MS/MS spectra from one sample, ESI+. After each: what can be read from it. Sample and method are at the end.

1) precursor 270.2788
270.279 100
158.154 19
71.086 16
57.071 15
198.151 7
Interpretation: Ion C17H36NO+, likely [M+H]+ of C17H35NO; structure open. (p = 0.97). Retention time: 7.8 min.
Candidates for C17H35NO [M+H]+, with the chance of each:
  28% N,N-bis(2-ethylhexyl)formamide, CCCCC(CC)CN(C=O)CC(CC)CCCC
  6% N,N-dioctylformamide, CCCCCCCCN(C=O)CCCCCCCC
  4% N-octylnonanamide, CCCCCCCCNC(=O)CCCCCCCC
  62% other

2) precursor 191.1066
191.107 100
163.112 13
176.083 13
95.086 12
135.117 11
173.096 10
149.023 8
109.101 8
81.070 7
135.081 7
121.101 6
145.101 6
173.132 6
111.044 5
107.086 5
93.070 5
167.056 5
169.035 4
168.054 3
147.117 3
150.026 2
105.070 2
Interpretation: Composition C12H15O2+; not identified further. (p = 1.00). Retention time: 6.8 min.

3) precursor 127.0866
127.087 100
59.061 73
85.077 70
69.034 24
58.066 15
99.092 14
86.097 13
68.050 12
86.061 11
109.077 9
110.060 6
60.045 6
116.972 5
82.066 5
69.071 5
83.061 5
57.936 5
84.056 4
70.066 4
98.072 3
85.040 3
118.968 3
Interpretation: Ion C6H11N2O+, likely [M+H]+ of C6H10N2O; structure open. (p = 0.91). Retention time: 11.8 min.
Candidates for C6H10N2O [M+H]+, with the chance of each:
  45% 2,4-dimethyl-4,5-dihydro-1H-pyrimidin-6-one, CC1=NC(C)CC(=O)N1
  6% 2-methyl-1,4,5,6-tetrahydro-1,3-diazepin-7-one, CC1=NCCCC(=O)N1
  49% other

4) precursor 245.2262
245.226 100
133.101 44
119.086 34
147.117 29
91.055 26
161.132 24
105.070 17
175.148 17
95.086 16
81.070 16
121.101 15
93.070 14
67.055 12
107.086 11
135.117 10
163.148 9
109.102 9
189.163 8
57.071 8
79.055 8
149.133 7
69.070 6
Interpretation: Composition C18H29+; not identified further. (p = 1.00). Retention time: 7.1 min.

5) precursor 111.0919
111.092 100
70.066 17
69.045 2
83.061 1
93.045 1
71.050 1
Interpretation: Composition C6H11N2+; not identified further. (p = 1.00). Retention time: 11.8 min.

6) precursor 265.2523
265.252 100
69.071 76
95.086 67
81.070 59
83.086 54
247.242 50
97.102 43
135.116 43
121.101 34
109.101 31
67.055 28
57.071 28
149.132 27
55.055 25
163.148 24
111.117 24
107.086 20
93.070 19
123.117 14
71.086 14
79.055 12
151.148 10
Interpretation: FA 18:1, C18H34O2, [M+H-H2O]+ (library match). (fatty acid). Retention time: 6.9 min.

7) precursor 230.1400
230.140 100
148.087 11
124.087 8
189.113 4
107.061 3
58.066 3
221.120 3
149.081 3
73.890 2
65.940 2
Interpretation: Composition C12H16N5+; not identified further. Class: Diazines. (p = 1.00). Retention time: 8.5 min.

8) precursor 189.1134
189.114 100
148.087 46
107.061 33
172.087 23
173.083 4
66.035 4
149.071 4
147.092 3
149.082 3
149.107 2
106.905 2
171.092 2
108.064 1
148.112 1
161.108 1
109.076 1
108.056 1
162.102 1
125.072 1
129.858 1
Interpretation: Composition C10H13N4+; not identified further. (p = 1.00). Retention time: 11.8 min.

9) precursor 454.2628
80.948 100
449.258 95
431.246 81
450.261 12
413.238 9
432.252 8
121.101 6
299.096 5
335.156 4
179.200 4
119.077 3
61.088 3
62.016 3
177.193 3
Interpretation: Not annotated. Retention time: 6.9 min.

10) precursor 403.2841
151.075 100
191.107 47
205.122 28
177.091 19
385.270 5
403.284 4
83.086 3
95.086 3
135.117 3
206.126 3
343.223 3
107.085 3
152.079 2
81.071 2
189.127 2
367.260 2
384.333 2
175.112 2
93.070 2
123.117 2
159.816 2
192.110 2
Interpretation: Composition C25H39O4+; not identified further. (p = 1.00). Retention time: 7.1 min.

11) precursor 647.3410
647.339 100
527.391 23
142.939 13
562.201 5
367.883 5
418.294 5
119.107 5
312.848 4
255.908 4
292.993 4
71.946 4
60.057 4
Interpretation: No annotation. Retention time: 7.4 min.

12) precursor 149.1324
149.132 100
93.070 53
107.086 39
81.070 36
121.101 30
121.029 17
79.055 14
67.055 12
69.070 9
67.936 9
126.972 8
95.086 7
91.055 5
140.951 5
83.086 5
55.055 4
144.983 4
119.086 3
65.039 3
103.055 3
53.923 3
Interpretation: Composition C11H17+; not identified further. (p = 1.00). Retention time: 7.8 min.

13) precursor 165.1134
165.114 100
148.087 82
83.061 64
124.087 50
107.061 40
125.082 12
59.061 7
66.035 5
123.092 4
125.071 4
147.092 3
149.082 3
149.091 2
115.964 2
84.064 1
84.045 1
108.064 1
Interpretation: Composition C8H13N4+; not identified further. (p = 1.00). Retention time: 11.8 min.

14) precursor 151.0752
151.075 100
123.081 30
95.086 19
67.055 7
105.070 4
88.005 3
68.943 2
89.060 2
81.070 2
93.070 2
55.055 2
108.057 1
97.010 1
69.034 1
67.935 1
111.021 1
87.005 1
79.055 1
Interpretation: Composition C9H11O2+; not identified further. (p = 1.00). Retention time: 7.4 min.

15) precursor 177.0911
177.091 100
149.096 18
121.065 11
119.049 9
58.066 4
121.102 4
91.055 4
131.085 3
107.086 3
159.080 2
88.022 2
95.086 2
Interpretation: Composition C11H13O2+; not identified further. May be an in-source fragment. (p = 1.00). Retention time: 7.1 min.

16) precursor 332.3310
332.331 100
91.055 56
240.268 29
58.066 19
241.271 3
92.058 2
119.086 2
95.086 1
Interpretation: [M]+ of C23H42N: Benzyl-dimethyl-tetradecylammonium, CCCCCCCCCCCCCC[N+](C)(C)Cc1ccccc1, or an isomer much like it. Class: Benzene and substituted derivatives. (p = 0.97). Retention time: 6.8 min.
Candidates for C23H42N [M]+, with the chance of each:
  97% Benzyl-dimethyl-tetradecylammonium, CCCCCCCCCCCCCC[N+](C)(C)Cc1ccccc1
  3% other

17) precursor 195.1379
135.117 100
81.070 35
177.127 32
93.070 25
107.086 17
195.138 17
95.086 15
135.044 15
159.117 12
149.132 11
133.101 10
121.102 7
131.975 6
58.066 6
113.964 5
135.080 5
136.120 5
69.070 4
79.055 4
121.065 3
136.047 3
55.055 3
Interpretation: Composition C12H19O2+; not identified further. Class: Lactones. (p = 1.00). Retention time: 6.7 min.

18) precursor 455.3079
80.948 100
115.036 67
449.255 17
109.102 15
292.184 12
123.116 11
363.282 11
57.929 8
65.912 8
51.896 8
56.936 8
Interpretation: Not annotated. Retention time: 6.9 min.

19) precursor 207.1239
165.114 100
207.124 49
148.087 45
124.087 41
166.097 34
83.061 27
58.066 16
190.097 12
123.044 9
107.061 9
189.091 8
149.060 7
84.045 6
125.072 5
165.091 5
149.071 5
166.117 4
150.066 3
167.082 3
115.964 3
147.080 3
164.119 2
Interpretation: Composition C10H15N4O+; not identified further. (p = 1.00). Retention time: 11.8 min.

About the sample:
Organism or sample type: Rattus norvegicus
Mass spectrometer: Q Exactive
This injection: extract: methanol-water methanol-water (1:1); material: feces; strain: Sprague Dawley; latitude and longitude as deposited: 42.06 N, 87.67 W; treatment: prebiotic diet (GOS and polydextrose); sleep: ad libitum; method: C18 reverse phase, positive mode, Q Exactive; time: time point 3
Dataset: ONR Primary - Stool and Plasma
Tags: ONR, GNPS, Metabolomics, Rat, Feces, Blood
